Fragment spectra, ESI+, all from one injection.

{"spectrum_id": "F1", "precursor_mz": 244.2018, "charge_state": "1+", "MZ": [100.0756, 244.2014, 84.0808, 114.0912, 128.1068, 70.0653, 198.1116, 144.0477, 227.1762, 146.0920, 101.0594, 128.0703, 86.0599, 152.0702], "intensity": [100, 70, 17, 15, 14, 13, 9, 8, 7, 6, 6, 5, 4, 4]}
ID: Fragments: 227.1762 C12H23N2O2+, 128.1068 C7H14NO+, 114.0912 C6H12NO+, 100.0756 C5H10NO+, 84.0808 C5H10N+, 70.0653 C4H8N+. C12H26N3O2+; most likely C12H25N3O2 as [M+H]+. No structure assigned. Likely class: Carboxylic acids and derivatives. tR 0.4 min.
Possible structures for C12H25N3O2 [M+H]+ (probability): CCC(=O)NCCCCNCCCNC(C)=O (in silico), p=0.17; CCC(=O)NCCCNCCCCNC(C)=O (in silico), p=0.04; something else, p=0.79

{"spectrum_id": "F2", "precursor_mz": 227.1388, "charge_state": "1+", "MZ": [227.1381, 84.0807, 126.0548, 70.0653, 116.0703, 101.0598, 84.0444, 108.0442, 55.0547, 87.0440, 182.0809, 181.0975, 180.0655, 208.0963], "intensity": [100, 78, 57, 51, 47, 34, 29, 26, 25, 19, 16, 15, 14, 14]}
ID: Fragments: 126.0548 C6H8NO2+, 116.0703 C5H10NO2+, 84.0807 C5H10N+, 70.0653 C4H8N+. C11H19N2O3+; most likely C11H18N2O3 as [M+H]+. No structure assigned. tR 0.4 min.

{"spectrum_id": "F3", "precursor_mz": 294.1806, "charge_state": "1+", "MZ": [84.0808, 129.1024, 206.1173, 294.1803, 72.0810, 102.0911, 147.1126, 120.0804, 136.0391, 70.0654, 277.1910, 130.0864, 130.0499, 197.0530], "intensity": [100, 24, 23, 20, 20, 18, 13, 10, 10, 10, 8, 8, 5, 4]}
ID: Assigned ions: 206.1173 C12H16NO2+, 129.1024 C6H13N2O+, 84.0808 C5H10N+, 72.0810 C4H10N+. Ion formula C15H24N3O3+; adduct and structure open. tR 0.5 min.

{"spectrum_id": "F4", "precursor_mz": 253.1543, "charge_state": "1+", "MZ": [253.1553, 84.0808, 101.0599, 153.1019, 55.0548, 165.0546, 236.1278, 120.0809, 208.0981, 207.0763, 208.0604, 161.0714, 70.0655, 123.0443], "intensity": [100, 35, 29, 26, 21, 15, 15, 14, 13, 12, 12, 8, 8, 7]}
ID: Tentative composition C13H21N2O3+. tR 0.5 min.
Possible structures for C13H20N2O3 [M+H]+ (probability): NCCCCNC(Cc1ccc(O)cc1)C(=O)O, p=0.19; something else, p=0.81

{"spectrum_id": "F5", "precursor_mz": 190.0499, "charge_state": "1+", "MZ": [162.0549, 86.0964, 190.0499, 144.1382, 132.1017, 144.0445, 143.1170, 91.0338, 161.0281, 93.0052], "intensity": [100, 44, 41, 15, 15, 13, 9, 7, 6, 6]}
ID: Assigned ions: 162.0549 C9H8NO2+, 144.0445 C9H6NO+. C10H8NO3+; most likely C10H7NO3 as [M+H]+. No structure assigned. Likely class: Quinolines and derivatives. tR 0.7 min.
Possible structures for C10H7NO3 [M+H]+ (probability): Kynurenic acid, O=C(O)c1cc(=O)c2ccccc2[nH]1, p=0.30; 8-hydroxy-2-quinolinecarboxylic acid, O=C(O)c1ccc2cccc(O)c2n1, p=0.09; something else, p=0.61

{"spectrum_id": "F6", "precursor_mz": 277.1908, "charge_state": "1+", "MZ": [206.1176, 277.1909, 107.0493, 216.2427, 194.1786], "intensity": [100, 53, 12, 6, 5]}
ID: C16H25N2O2+; most likely C16H24N2O2 as [M+H]+. No structure assigned. tR 1.0 min.
Possible structures for C16H24N2O2 [M+H]+ (probability): O=C(CCc1ccc(O)cc1)NCCCN1CCCC1 (in silico), p=0.21; something else, p=0.79

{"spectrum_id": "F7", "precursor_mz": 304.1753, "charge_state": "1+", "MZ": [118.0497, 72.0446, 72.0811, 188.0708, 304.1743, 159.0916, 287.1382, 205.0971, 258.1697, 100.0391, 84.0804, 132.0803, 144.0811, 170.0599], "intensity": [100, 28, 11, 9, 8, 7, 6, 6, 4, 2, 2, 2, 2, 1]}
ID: Fragments: 118.0497 C4H8NO3+, 72.0811 C4H10N+, 72.0446 C3H6NO+. Tentative composition C14H26NO6+. tR 2.3 min.
Possible structures for C14H25NO6 [M+H]+ (probability): CC(C)(C)OC(=O)CN(CC(=O)O)CC(=O)OC(C)(C)C, p=0.23; something else, p=0.77

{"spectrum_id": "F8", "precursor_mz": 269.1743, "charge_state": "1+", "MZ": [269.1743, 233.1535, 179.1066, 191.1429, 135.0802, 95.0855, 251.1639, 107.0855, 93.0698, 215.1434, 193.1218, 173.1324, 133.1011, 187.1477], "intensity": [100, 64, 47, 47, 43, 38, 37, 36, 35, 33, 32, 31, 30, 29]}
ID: Fragment formulas: 251.1639 C15H23O3+, 233.1535 C15H21O2+, 135.0802 C9H11O+, 107.0855 C8H11+, 95.0855 C7H11+, 93.0698 C7H9+. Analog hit: FA 18:2;O3 | [M+H-H2O]+ | delta -42.0470 | -C3H6. Ion formula C15H25O4+. The scaffold is a hypothesis. tR 2.3 min.

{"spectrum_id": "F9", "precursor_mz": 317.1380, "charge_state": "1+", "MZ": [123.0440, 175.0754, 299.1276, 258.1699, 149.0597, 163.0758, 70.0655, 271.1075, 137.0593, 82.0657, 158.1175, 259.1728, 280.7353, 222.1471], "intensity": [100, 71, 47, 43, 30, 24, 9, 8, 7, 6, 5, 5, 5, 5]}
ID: Assigned ions: 175.0754 C11H11O2+, 123.0440 C7H7O2+. Ion formula C18H21O5+; adduct and structure open. tR 2.5 min.

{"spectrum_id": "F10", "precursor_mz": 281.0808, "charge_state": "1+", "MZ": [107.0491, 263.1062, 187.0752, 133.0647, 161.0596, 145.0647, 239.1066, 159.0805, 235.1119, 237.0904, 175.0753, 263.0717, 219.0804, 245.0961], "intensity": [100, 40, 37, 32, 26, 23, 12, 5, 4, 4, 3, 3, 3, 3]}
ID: Fragment formulas: 161.0596 C10H9O2+, 145.0647 C10H9O+, 133.0647 C9H9O+, 107.0491 C7H7O+. Ion formula C17H13O4+; adduct and structure open. tR 3.2 min.

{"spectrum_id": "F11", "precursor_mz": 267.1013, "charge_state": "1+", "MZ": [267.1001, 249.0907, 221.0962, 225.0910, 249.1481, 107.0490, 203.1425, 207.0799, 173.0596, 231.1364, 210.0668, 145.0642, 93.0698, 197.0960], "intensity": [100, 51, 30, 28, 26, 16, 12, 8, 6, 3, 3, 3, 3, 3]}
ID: Ion formula C17H15O3+; adduct and structure open. tR 3.4 min.

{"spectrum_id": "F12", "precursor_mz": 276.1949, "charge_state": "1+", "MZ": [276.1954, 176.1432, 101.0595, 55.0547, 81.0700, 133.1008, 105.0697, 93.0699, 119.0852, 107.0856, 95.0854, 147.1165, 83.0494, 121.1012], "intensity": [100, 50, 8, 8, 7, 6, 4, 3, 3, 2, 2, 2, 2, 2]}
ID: Ion formula C17H26NO2+; adduct and structure open. tR 3.6 min.

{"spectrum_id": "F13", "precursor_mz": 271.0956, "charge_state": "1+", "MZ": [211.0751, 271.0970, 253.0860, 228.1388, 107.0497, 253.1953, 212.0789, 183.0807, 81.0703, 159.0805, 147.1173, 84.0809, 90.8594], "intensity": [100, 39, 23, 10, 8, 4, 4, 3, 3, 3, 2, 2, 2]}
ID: Assigned ions: 253.0860 C16H13O3+, 211.0751 C14H11O2+, 107.0497 C7H7O+. Ion formula C16H15O4+; adduct and structure open. tR 3.9 min.

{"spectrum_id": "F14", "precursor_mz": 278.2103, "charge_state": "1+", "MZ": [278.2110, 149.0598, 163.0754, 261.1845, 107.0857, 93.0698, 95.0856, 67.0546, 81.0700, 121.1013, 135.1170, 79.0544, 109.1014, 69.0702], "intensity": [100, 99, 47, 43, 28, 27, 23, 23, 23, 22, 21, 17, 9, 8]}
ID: Ion formula C17H28NO2+; adduct and structure open. tR 4.1 min.

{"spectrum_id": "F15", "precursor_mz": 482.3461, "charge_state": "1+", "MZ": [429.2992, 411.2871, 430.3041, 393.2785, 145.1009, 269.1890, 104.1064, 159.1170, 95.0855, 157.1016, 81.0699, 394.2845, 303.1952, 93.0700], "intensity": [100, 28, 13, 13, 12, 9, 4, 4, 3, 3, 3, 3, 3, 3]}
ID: Peaks explained: 429.2992 C27H41O4+, 411.2871 C27H39O3+, 393.2785 C27H37O2+. C27H48NO6+; most likely C27H44O6 as [M+NH4]+. No structure assigned. tR 4.3 min.
Possible structures for C27H44O6 [M+NH4]+ (probability): Ecdysone, CC(C(O)CCC(C)(C)O)C1CCC2(O)C3=CC(=O)C4CC(O)C(O)CC4(C)C3CCC12C, p=0.13; CC(=CCCC(C)C1CCC2C3C(O)C(O)C4CC(O)CCC4(C)C3CC(O)C12C)C(=O)O, p=0.04; CC(CCCC(C)C1CCC2C3C(CCC12C)C1(C)CCC(O)(O)CC1=CC3(O)O)C(=O)O, p=0.03; something else, p=0.80

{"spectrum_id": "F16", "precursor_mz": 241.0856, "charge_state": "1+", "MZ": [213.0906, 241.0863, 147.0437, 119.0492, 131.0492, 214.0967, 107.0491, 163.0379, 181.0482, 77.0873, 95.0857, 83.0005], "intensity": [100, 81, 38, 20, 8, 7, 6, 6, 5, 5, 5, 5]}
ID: Fragment formulas: 213.0906 C14H13O2+, 147.0437 C9H7O2+, 119.0492 C8H7O+. Ion formula C15H13O3+; adduct and structure open. tR 4.4 min.
Possible structures (probability): Phenoxodiol, Oc1ccc(C2=Cc3ccc(O)cc3OC2)cc1 as [M+H]+, p=0.23; 2,2-bis(4-hydroxyphenyl)propanoic acid, CC(C(=O)O)(c1ccc(O)cc1)c1ccc(O)cc1 as [M+H-H2O]+, p=0.10; C=C(C(=O)c1ccc(O)cc1)c1ccc(O)cc1 as [M+H]+ (in silico), p=0.07; O-Desmethylangolensin, CC(C(=O)c1ccc(O)cc1O)c1ccc(O)cc1 as [M+H-H2O]+, p=0.06; something else, p=0.54

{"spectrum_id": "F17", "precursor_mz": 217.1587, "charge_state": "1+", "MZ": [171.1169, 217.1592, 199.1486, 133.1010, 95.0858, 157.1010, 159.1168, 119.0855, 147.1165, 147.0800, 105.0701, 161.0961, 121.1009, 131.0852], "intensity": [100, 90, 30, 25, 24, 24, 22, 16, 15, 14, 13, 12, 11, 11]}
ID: Ion formula C15H21O+; adduct and structure open. tR 5.0 min.

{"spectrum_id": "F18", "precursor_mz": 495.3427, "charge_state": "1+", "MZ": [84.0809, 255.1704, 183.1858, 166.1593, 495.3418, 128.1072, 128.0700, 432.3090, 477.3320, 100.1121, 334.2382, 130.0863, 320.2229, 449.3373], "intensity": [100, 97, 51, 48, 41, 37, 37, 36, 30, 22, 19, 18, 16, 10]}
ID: Main product ions: 255.1704 C13H23N2O3+, 183.1858 C11H23N2+, 84.0809 C5H10N+. Ion formula C27H47N2O6+; adduct and structure open. tR 5.1 min.

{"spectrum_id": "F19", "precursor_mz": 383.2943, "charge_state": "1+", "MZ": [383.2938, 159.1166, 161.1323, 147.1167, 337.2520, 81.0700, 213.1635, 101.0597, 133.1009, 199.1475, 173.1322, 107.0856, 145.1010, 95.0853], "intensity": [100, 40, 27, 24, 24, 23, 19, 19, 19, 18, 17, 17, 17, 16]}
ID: Ion formula C26H39O2+; adduct and structure open. tR 5.6 min.

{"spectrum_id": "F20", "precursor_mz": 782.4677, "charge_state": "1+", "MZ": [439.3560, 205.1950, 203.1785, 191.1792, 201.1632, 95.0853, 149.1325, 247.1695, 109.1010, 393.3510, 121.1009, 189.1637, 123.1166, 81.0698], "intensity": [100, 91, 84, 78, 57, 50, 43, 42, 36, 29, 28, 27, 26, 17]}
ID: C41H68NO13+; most likely C41H64O13 as [M+NH4]+. No structure assigned. tR 5.7 min.
Possible structures for C41H64O13 [M+NH4]+ (probability): Narcissiflorine, CC1(C)CCC2(C(=O)O)CCC3(C)C(=CCC4C5(C)CCC(OC6OC(C(=O)O)C(OC7OC(CO)C(O)C7O)C(O)C6O)C(C)(C)C5CCC43C)C2C1, p=0.16; Momordin Ic, CC1(C)CCC2(C(=O)O)CCC3(C)C(=CCC4C5(C)CCC(OC6OC(C(=O)O)C(O)C(OC7OCC(O)C(O)C7O)C6O)C(C)(C)C5CCC43C)C2C1, p=0.11; something else, p=0.73

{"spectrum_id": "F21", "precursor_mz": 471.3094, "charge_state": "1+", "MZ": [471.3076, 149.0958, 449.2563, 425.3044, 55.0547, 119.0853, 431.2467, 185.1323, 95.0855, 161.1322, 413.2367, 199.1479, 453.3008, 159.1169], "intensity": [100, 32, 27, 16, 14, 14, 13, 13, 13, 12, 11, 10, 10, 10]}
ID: Peaks explained: 425.3044 C28H41O3+, 149.0958 C10H13O+. Ion formula C29H43O5+; adduct and structure open. tR 5.7 min.

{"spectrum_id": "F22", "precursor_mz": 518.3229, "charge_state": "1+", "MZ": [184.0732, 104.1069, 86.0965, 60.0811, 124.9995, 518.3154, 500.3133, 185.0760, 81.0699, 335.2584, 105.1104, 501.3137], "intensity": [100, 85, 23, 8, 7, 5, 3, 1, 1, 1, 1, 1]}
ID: Fragments are those of a lysophosphatidylcholine. Mass fits LPC 18:3, C26H48NO7P, as [M+H]+. The chain is known only by its carbons and double bonds. tR 5.7 min.

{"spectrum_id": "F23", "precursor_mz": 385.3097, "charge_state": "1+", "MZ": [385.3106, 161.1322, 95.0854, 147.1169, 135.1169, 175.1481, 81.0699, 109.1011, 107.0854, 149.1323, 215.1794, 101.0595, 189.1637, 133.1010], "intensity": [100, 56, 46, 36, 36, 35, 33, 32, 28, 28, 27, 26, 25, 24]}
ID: Ion formula C26H41O2+; adduct and structure open. tR 6.4 min.

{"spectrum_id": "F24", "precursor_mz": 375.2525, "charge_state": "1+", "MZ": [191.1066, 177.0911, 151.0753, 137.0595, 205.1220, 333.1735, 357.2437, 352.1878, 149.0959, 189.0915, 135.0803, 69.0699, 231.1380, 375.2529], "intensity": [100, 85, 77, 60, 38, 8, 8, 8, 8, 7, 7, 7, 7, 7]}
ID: Assigned ions: 357.2437 C23H33O3+, 205.1220 C13H17O2+, 191.1066 C12H15O2+, 177.0911 C11H13O2+, 151.0753 C9H11O2+, 137.0595 C8H9O2+. Ion formula C23H35O4+; adduct and structure open. tR 6.5 min.

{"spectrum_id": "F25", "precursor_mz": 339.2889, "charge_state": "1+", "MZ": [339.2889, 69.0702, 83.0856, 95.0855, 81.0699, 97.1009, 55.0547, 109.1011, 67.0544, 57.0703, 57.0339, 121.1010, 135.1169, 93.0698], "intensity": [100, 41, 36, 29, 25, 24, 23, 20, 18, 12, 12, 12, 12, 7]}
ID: Ion formula C21H39O3+; adduct and structure open. Likely class: Glycerolipids. tR 6.6 min.

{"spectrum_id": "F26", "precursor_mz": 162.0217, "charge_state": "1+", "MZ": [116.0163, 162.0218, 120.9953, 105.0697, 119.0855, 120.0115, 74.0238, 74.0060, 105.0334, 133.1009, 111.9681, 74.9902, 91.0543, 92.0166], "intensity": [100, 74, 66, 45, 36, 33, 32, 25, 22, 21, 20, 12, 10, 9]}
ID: Ion formula C5H8NO3S+; adduct and structure open. tR 6.7 min.

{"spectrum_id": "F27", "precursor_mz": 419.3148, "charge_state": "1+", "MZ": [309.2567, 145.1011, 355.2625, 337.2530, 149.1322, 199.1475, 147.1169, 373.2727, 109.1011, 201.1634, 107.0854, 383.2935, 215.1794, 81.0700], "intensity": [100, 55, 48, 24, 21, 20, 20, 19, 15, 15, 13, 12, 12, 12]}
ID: Assigned ions: 355.2625 C24H35O2+, 337.2530 C24H33O+, 309.2567 C23H33+, 199.1475 C15H19+, 149.1322 C11H17+, 145.1011 C11H13+. Ion formula C26H43O4+; adduct and structure open. tR 6.7 min.

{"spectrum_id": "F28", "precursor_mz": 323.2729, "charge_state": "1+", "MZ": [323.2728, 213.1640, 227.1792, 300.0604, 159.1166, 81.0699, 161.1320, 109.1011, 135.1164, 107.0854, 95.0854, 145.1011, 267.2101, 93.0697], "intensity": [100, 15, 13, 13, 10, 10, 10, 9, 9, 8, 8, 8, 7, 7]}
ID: Main product ions: 227.1792 C17H23+, 213.1640 C16H21+, 159.1166 C12H15+, 81.0699 C6H9+. Ion formula C24H35+; adduct and structure open. tR 6.7 min.

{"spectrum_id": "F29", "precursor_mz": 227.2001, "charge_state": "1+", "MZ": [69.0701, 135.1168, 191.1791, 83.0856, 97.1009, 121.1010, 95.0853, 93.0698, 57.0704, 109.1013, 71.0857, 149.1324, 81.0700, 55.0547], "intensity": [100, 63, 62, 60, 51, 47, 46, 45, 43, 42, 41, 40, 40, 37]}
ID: Ion formula C14H27O2+; adduct and structure open. tR 7.0 min.

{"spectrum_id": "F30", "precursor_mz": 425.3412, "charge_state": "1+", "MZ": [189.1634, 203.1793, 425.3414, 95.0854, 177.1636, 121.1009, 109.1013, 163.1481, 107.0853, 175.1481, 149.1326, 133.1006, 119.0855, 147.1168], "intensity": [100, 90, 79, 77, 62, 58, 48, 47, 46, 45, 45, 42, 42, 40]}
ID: Fragments: 203.1793 C15H23+, 189.1634 C14H21+. Level 3: related to the [M+H-H2O]+ ion of 3-Hydroxy-11-ursen-28,13-olide, CC1CCC23CCC4(C)C5(C)CCC6C(C)(C)C(O)CCC6(C)C5C=CC4(OC2=O)C3C1C, with -C (-12.0000 Da). That gives C29H45O2+. The formula is firmer than the structure. tR 7.2 min.

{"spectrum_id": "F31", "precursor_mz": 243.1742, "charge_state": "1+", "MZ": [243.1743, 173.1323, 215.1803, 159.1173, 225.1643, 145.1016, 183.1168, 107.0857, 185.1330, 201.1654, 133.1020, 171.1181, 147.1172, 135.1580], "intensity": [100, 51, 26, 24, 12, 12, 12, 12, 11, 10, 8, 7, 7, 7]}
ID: Ion formula C17H23O+; adduct and structure open. Likely class: Prenol lipids. tR 7.5 min.
Possible structures (probability): C=C(C)C1CC=C(C)C(=O)C1(C)CCC=C(C)C=O as [M+H-H2O]+, p=0.14; 9-(cyclohexen-1-yl)-3,7-dimethylnona-2,4,6,8-tetraenal, CC(C=CC=C(C)C=CC1=CCCCC1)=CC=O as [M+H]+, p=0.12; CC(=O)C12CCCC1(C(C)=O)C1CCC2C1=C(C)C as [M+H-H2O]+, p=0.09; CC=CC=C(C)C=CC1=C(C)C(=O)C(O)CC1(C)C as [M+H-H2O]+, p=0.06; C=CC1(C)CCC2C(C)C(=CC=O)OC2C1C(=C)C as [M+H-H2O]+, p=0.05; something else, p=0.54

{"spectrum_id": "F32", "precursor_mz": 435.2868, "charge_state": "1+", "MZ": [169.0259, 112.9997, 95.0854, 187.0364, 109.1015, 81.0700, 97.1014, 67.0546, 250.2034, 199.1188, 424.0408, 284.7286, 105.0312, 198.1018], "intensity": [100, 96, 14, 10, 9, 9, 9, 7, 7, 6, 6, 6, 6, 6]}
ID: Main product ions: 187.0364 C4H12O6P+, 169.0259 C4H10O5P+, 112.9997 CH6O4P+, 95.0854 C7H11+. C22H44O6P+; most likely C22H43O6P as [M+H]+. No structure assigned. tR 7.7 min.
Possible structures for C22H43O6P [M+H]+ (probability): CCCCCCCCC=CCCCCCCC=COCC(O)COP(=O)(O)OC (in silico), p=0.15; something else, p=0.85

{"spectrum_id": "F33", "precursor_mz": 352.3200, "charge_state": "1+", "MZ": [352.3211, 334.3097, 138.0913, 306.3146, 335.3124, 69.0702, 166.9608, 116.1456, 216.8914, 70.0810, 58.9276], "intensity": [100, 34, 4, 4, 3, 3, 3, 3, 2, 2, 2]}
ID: Main product ions: 334.3097 C22H40NO+, 306.3146 C21H40N+, 138.0913 C8H12NO+. Ion formula C22H42NO2+; adduct and structure open. tR 7.7 min.

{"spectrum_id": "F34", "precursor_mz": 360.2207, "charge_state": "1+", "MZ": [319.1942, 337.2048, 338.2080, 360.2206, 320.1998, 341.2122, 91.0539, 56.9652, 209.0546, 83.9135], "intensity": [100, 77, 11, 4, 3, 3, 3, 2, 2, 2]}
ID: No annotation. tR 7.9 min.

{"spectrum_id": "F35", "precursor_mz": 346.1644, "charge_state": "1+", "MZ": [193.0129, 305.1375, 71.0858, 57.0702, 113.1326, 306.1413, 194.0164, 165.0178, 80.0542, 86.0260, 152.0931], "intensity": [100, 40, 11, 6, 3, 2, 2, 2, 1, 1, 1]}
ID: The ion is best explained as C19H24NO5+. tR 10.2 min.

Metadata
Species: Mus musculus
Mass spectrometer: Q Exactive
Study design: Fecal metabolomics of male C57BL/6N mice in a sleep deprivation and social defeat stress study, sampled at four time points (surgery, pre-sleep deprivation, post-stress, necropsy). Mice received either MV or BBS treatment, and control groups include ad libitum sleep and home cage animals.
Latitude and longitude as deposited: 42.06 N, 87.67 W
Time: post stress
Strain: C57BL/6N
Method: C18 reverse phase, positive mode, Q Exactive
Extract: methanol-water (1:1)
Treatment: MV
Material: stool
Sleep: sleep deprivation
Study: ONR Primary - Stool
